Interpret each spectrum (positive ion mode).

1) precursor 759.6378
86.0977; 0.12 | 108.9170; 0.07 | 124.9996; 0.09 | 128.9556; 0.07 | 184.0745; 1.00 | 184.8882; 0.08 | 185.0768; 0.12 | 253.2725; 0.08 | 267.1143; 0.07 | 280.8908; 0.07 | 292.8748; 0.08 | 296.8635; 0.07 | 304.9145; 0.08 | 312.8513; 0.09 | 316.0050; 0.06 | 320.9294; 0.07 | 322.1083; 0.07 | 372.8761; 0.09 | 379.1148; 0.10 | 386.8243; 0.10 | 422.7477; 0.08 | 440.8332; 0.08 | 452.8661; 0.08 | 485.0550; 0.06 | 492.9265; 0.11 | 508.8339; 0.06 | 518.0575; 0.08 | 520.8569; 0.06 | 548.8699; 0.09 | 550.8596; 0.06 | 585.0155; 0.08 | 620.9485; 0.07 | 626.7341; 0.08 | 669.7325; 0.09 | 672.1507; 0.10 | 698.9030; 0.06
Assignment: Level 3: SM 38:1;O2 | C43H87N2O6P | [M+H]+. Sum composition; the individual chains are not resolved. Elutes at 363 s.

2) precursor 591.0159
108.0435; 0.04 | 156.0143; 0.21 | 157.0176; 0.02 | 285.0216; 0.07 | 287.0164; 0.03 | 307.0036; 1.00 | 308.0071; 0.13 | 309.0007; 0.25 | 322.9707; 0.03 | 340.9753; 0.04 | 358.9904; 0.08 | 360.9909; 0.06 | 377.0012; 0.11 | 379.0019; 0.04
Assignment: Composition C20H18Cl2N8NaO4S2+; not identified further. Likely class: Benzene and substituted derivatives. Estimated probability 0.97. Elutes at 174 s.

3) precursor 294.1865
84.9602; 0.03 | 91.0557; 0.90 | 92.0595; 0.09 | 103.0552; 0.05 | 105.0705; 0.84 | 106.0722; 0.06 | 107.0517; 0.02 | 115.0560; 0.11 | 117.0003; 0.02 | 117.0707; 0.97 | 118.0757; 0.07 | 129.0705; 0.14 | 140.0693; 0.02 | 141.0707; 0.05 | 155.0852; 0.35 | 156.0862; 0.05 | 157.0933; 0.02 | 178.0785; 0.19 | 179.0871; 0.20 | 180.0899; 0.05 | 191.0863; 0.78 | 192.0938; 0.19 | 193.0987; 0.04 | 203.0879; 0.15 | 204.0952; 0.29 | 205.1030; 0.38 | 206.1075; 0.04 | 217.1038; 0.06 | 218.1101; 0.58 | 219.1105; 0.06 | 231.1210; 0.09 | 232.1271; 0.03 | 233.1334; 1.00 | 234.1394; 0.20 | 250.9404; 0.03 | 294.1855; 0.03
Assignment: Composition C20H24NO+; not identified further. Likely class: Dibenzocycloheptenes. Estimated probability 1.00. Elutes at 233 s.

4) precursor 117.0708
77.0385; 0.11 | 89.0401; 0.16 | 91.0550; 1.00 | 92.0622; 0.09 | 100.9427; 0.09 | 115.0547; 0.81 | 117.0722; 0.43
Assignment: Composition C9H9+; not identified further. Estimated probability 1.00. Elutes at 227 s.

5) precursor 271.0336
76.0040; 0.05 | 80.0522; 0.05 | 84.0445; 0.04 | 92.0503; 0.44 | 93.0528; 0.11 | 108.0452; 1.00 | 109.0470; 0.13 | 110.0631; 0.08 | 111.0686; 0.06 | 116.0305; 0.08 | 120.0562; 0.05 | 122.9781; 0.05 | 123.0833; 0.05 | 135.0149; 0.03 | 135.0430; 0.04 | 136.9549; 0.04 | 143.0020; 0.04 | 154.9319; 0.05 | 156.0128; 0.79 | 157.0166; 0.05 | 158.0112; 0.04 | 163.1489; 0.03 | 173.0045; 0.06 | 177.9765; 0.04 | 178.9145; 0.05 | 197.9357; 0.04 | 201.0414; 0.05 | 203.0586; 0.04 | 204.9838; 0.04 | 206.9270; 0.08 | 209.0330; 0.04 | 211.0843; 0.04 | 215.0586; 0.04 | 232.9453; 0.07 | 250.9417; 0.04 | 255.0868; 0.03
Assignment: C9H10N4O2S2, [M+H]+: sulfamethizole or an isomer (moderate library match). Cc1nnc(NS(=O)(=O)c2ccc(N)cc2)s1. Compound class: Benzenoids / Benzene and substituted derivatives. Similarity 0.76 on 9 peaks. Elutes at 158 s.

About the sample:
Mass spectrometer: maXis
Method: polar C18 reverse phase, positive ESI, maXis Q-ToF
Run type: pooled QC
Title: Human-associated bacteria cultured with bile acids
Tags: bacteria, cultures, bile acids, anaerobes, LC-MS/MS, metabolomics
